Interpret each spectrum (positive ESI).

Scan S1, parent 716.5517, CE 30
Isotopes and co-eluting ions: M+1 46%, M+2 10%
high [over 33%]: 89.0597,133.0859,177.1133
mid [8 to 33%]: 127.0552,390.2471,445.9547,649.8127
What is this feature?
Ion formula C36H78NO12+; adduct and structure open. Likely class: Organooxygen compounds. RT = 22.3 min.
Annotated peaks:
  89.0597 C4H9O2+
  133.0859 C6H13O3+
  390.2471 C19H36NO7+

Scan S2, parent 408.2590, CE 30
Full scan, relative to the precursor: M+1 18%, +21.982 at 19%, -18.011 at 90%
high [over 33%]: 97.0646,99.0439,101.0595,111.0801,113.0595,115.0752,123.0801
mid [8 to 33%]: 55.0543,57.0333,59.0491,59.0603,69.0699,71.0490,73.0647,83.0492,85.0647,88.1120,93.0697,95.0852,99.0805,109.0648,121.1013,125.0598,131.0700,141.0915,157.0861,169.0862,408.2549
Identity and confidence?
Ion formula C19H38NO8+; adduct and structure open. RT = 27.0 min.
Annotated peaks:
  55.0543 C4H7+
  57.0333 C3H5O+
  59.0491 C3H7O+
  69.0699 C5H9+
  71.0490 C4H7O+
  73.0647 C4H9O+
  83.0492 C5H7O+
  85.0647 C5H9O+
  93.0697 C7H9+
  95.0852 C7H11+
  97.0646 C6H9O+
  99.0439 C5H7O2+
  99.0805 C6H11O+
  101.0595 C5H9O2+
  109.0648 C7H9O+
  111.0801 C7H11O+
  113.0595 C6H9O2+
  115.0752 C6H11O2+
  121.1013 C9H13+
  123.0801 C8H11O+
  125.0598 C7H9O2+
  131.0700 C6H11O3+
  141.0915 C8H13O2+
  157.0861 C8H13O3+
  169.0862 C9H13O3+
  408.2549 precursor

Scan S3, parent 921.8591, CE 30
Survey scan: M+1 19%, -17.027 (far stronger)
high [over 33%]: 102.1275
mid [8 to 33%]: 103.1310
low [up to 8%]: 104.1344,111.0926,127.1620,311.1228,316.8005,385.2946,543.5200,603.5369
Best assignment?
Ion formula C57H113N2O6+; adduct and structure open. This ion alone may not settle the call. RT = 20.9 min.
Annotated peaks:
  102.1275 C6H16N+

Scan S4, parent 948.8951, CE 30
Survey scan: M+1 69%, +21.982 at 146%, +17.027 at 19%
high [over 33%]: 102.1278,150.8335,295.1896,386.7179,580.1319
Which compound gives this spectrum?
Ion formula C60H118NO6+; adduct and structure open. Likely class: Glycerolipids. RT = 21.4 min.
Annotated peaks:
  295.1896 C17H27O4+

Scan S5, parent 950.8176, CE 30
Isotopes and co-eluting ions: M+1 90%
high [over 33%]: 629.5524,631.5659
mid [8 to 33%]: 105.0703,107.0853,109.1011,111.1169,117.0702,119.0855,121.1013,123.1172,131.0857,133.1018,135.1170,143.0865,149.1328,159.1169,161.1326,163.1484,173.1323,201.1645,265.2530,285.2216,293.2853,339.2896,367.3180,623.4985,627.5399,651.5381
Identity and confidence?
Ion formula C61H108NO6+; adduct and structure open. Likely class: Glycerolipids. RT = 20.9 min.
Annotated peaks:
  105.0703 C8H9+
  107.0853 C8H11+
  109.1011 C8H13+
  111.1169 C8H15+
  117.0702 C9H9+
  119.0855 C9H11+
  121.1013 C9H13+
  123.1172 C9H15+
  131.0857 C10H11+
  133.1018 C10H13+
  135.1170 C10H15+
  149.1328 C11H17+
  159.1169 C12H15+
  161.1326 C12H17+
  163.1484 C12H19+
  173.1323 C13H17+
  265.2530 C18H33O+
  285.2216 C20H29O+
  339.2896 C21H39O3+
  629.5524 C44H71NO+•
  631.5659 C41H75O4+

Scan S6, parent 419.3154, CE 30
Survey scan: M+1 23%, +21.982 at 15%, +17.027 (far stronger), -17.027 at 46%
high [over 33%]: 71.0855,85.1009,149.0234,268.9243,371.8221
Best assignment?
C26H43O4+; most likely C26H42O4 as [M+H]+. No structure assigned. Likely class: Benzene and substituted derivatives. RT = 22.1 min.
Annotated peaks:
  71.0855 C5H11+
  85.1009 C6H13+
  149.0234 C8H5O3+
Structure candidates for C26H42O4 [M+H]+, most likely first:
  Maxacalcitol, C=C1C(=CC=C2CCCC3(C)C2CCC3C(C)OCCC(C)(C)O)CC(O)CC1O, p=32%
  not listed, p=68%

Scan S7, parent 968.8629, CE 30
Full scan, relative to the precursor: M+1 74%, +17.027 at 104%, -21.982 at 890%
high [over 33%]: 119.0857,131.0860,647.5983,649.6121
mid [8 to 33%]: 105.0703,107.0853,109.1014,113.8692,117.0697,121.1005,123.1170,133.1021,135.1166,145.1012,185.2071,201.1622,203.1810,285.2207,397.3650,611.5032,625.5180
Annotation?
Ion formula C62H114NO6+; adduct and structure open. Likely class: Glycerolipids. RT = 21.4 min.
Annotated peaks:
  105.0703 C8H9+
  107.0853 C8H11+
  109.1014 C8H13+
  117.0697 C9H9+
  119.0857 C9H11+
  121.1005 C9H13+
  123.1170 C9H15+
  131.0860 C10H11+
  135.1166 C10H15+
  145.1012 C11H13+
  285.2207 C20H29O+
  611.5032 C40H67O4+
  625.5180 C41H69O4+
  647.5983 C45H77NO+•
  649.6121 C42H81O4+

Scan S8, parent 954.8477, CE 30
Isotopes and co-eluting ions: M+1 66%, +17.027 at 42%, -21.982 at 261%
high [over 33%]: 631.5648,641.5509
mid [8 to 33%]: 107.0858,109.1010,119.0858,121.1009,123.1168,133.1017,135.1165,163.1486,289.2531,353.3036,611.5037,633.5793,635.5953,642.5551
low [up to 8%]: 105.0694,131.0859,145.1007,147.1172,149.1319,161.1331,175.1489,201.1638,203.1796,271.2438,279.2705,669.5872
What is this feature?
C61H112NO6+; most likely C61H108O6 as [M+NH4]+. No structure assigned. Likely class: Glycerolipids. RT = 21.3 min.
Annotated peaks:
  105.0694 C8H9+
  107.0858 C8H11+
  109.1010 C8H13+
  119.0858 C9H11+
  121.1009 C9H13+
  123.1168 C9H15+
  131.0859 C10H11+
  133.1017 C10H13+
  135.1165 C10H15+
  145.1007 C11H13+
  147.1172 C11H15+
  149.1319 C11H17+
  161.1331 C12H17+
  163.1486 C12H19+
  201.1638 C15H21+
  203.1796 C15H23+
  353.3036 C22H41O3+
  611.5037 C40H67O4+
  631.5648 C41H75O4+
  633.5793 C41H77O4+
  635.5953 C41H79O4+
  641.5509 C42H73O4+

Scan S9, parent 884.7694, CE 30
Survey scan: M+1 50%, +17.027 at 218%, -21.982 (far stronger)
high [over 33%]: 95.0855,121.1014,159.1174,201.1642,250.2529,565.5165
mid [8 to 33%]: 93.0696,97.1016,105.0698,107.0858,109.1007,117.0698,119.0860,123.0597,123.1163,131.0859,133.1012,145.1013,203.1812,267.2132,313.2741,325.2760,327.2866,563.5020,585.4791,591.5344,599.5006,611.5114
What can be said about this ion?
Ion formula C56H102NO6+; adduct and structure open. Likely class: Glycerolipids. RT = 20.9 min.
Annotated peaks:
  93.0696 C7H9+
  95.0855 C7H11+
  97.1016 C7H13+
  105.0698 C8H9+
  107.0858 C8H11+
  109.1007 C8H13+
  117.0698 C9H9+
  119.0860 C9H11+
  121.1014 C9H13+
  123.1163 C9H15+
  131.0859 C10H11+
  133.1012 C10H13+
  145.1013 C11H13+
  159.1174 C12H15+
  201.1642 C15H21+
  250.2529 C17H32N+
  313.2741 C19H37O3+
  325.2760 C23H35N+•
  563.5020 C36H67O4+
  565.5165 C36H69O4+
  591.5344 C38H71O4+
  599.5006 C39H67O4+

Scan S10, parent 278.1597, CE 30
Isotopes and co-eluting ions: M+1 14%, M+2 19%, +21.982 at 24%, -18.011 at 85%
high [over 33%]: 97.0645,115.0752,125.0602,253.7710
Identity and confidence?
Ion formula C12H24NO6+; adduct and structure open. RT = 29.7 min.
Annotated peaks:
  97.0645 C6H9O+
  115.0752 C6H11O2+
  125.0602 C7H9O2+
Structure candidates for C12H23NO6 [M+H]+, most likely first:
  O=C(O)CCCCCN1CC(O)C(O)C(O)C1CO, p=18%
  not listed, p=82%

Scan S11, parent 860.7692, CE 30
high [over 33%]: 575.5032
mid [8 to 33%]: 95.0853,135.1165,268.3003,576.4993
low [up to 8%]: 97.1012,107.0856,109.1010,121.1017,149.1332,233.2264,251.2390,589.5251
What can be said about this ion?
C54H102NO6+; most likely C54H98O6 as [M+NH4]+. No structure assigned. Likely class: Glycerolipids. RT = 21.5 min.
Annotated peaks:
  95.0853 C7H11+
  97.1012 C7H13+
  109.1010 C8H13+
  121.1017 C9H13+
  135.1165 C10H15+
  149.1332 C11H17+
  233.2264 C17H29+
  268.3003 C18H38N+
  575.5032 C37H67O4+

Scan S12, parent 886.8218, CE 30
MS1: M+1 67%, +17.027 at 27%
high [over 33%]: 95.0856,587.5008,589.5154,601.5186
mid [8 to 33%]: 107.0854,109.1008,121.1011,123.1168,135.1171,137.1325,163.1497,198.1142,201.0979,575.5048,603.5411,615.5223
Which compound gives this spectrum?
C57H108NO5+; most likely C57H104O5 as [M+NH4]+. No structure assigned. Likely class: Glycerolipids. RT = 21.4 min.
Annotated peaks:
  95.0856 C7H11+
  107.0854 C8H11+
  109.1008 C8H13+
  121.1011 C9H13+
  123.1168 C9H15+
  135.1171 C10H15+
  137.1325 C10H17+
  587.5008 C38H67O4+
  601.5186 C39H69O4+
  615.5223 C39H69NO4+•

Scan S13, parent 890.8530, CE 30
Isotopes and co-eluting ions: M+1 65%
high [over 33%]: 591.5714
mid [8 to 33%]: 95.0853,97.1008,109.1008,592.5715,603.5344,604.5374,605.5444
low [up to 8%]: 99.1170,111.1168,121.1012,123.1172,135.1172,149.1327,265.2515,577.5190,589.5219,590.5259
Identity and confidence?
Best ion formula, uncertain: C57H112NO5+. RT = 21.6 min.
Annotated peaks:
  95.0853 C7H11+
  97.1008 C7H13+
  109.1008 C8H13+
  111.1168 C8H15+
  121.1012 C9H13+
  123.1172 C9H15+
  265.2515 C18H33O+
  577.5190 C37H69O4+
  591.5714 C39H75O3+

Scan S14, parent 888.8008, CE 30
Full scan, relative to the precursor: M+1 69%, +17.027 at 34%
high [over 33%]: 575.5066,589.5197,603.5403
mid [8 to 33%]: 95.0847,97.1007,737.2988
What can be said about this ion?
Ion formula C56H106NO6+; adduct and structure open. Likely class: Glycerolipids. RT = 23.2 min.
Annotated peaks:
  95.0847 C7H11+
  97.1007 C7H13+

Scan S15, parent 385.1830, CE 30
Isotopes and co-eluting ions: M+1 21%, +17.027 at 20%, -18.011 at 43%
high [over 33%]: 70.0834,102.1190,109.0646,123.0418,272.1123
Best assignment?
No confident match or formula. RT = 26.6 min

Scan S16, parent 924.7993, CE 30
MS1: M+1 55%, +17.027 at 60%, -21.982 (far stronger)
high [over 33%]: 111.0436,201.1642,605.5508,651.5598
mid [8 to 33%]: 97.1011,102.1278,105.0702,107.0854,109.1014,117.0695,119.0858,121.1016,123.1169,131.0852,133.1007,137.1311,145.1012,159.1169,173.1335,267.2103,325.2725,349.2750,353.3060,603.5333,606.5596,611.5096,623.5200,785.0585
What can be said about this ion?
Ion formula C59H106NO6+; adduct and structure open. Likely class: Glycerolipids. RT = 21.0 min.
Annotated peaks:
  97.1011 C7H13+
  105.0702 C8H9+
  107.0854 C8H11+
  109.1014 C8H13+
  111.0436 C6H7O2+
  117.0695 C9H9+
  119.0858 C9H11+
  121.1016 C9H13+
  123.1169 C9H15+
  131.0852 C10H11+
  133.1007 C10H13+
  145.1012 C11H13+
  159.1169 C12H15+
  201.1642 C15H21+
  267.2103 C20H27+
  325.2725 C20H37O3+
  349.2750 C25H35N+•
  353.3060 C25H39N+•
  603.5333 C39H71O4+
  605.5508 C39H73O4+
  606.5596 C42H72NO+

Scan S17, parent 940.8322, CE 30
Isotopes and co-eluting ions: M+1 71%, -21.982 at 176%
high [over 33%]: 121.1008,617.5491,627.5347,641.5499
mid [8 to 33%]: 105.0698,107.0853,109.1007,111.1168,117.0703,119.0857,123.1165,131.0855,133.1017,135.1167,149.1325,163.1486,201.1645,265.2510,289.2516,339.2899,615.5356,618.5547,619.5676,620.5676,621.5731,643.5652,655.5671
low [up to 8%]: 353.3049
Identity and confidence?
C60H110NO6+; most likely C60H106O6 as [M+NH4]+. No structure assigned. Likely class: Glycerolipids. RT = 21.1 min.
Annotated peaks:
  105.0698 C8H9+
  107.0853 C8H11+
  109.1007 C8H13+
  111.1168 C8H15+
  117.0703 C9H9+
  119.0857 C9H11+
  121.1008 C9H13+
  123.1165 C9H15+
  131.0855 C10H11+
  133.1017 C10H13+
  135.1167 C10H15+
  149.1325 C11H17+
  163.1486 C12H19+
  289.2516 C20H33O+
  353.3049 C22H41O3+
  617.5491 C40H73O4+
  619.5676 C43H73NO+•
  627.5347 C41H71O4+
  641.5499 C42H73O4+
  643.5652 C42H75O4+

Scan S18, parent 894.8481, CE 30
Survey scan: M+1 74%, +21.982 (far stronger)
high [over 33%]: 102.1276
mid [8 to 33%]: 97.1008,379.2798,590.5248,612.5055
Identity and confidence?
Ion formula C56H112NO6+; adduct and structure open. Likely class: Glycerolipids. RT = 21.1 min.
Annotated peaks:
  97.1008 C7H13+

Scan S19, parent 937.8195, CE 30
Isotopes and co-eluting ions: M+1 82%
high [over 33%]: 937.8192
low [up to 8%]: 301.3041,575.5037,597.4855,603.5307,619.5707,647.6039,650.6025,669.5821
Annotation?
Best ion formula, uncertain: C59H110NaO6+. RT = 21.6 min.
Annotated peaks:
  575.5037 C37H67O4+
  597.4855 C37H66NaO4+
  603.5307 C37H72NaO4+
  669.5821 C44H77O4+
  937.8192 precursor

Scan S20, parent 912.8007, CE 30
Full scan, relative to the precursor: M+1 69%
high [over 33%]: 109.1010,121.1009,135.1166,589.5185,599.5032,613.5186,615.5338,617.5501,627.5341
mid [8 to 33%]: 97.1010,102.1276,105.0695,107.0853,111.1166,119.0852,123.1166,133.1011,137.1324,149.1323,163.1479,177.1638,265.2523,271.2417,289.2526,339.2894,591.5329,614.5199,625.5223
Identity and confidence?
Ion formula C58H106NO6+; adduct and structure open. Likely class: Glycerolipids. RT = 20.9 min.
Annotated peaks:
  97.1010 C7H13+
  105.0695 C8H9+
  107.0853 C8H11+
  109.1010 C8H13+
  111.1166 C8H15+
  119.0852 C9H11+
  121.1009 C9H13+
  123.1166 C9H15+
  133.1011 C10H13+
  135.1166 C10H15+
  137.1324 C10H17+
  149.1323 C11H17+
  163.1479 C12H19+
  177.1638 C13H21+
  265.2523 C18H33O+
  271.2417 C20H31+
  289.2526 C20H33O+
  339.2894 C21H39O3+
  589.5185 C38H69O4+
  591.5329 C38H71O4+
  599.5032 C39H67O4+
  613.5186 C40H69O4+
  615.5338 C40H71O4+
  617.5501 C40H73O4+
  627.5341 C41H71O4+

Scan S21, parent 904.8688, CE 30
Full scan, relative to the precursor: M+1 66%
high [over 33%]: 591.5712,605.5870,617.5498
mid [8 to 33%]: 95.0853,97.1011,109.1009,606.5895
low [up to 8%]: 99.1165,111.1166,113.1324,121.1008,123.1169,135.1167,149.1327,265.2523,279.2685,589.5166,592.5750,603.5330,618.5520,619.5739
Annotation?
Best ion formula, uncertain: C58H114NO5+. RT = 21.7 min.
Annotated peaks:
  95.0853 C7H11+
  97.1011 C7H13+
  99.1165 C7H15+
  109.1009 C8H13+
  111.1166 C8H15+
  113.1324 C8H17+
  121.1008 C9H13+
  123.1169 C9H15+
  135.1167 C10H15+
  265.2523 C18H33O+
  591.5712 C39H75O3+
  605.5870 C40H77O3+

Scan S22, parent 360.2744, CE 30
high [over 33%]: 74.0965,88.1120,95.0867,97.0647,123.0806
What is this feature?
Ion formula C19H38NO5+; adduct and structure open. RT = 28.3 min.
Annotated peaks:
  74.0965 C4H12N+
  88.1120 C5H14N+
  97.0647 C6H9O+
  123.0806 C8H11O+

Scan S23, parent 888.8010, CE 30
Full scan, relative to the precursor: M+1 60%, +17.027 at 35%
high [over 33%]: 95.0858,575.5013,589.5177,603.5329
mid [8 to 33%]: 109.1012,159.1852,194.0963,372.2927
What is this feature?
Ion formula C56H106NO6+; adduct and structure open. Likely class: Glycerolipids. RT = 22.7 min.
Annotated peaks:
  95.0858 C7H11+
  109.1012 C8H13+
  194.0963 C14H12N+
  575.5013 C37H67O4+
  589.5177 C38H69O4+
  603.5329 C39H71O4+

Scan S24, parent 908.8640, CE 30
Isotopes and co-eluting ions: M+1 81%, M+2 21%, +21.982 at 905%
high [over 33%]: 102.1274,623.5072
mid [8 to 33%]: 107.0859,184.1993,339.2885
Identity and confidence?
Ion formula C57H114NO6+; adduct and structure open. RT = 21.2 min.
Annotated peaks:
  107.0859 C8H11+
  339.2885 C21H39O3+

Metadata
Organism or sample type: Caenorhabditis elegans
MS platform: Thermo Orbitrap ID-X Tribrid
Material: whole worms (day 1 adults)
Genotype: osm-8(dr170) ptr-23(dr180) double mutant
Time: day 1 adult
Medium: NGM plates with OP50, 51 mM NaCl
Method: positive mode lipidomics, C18
Sample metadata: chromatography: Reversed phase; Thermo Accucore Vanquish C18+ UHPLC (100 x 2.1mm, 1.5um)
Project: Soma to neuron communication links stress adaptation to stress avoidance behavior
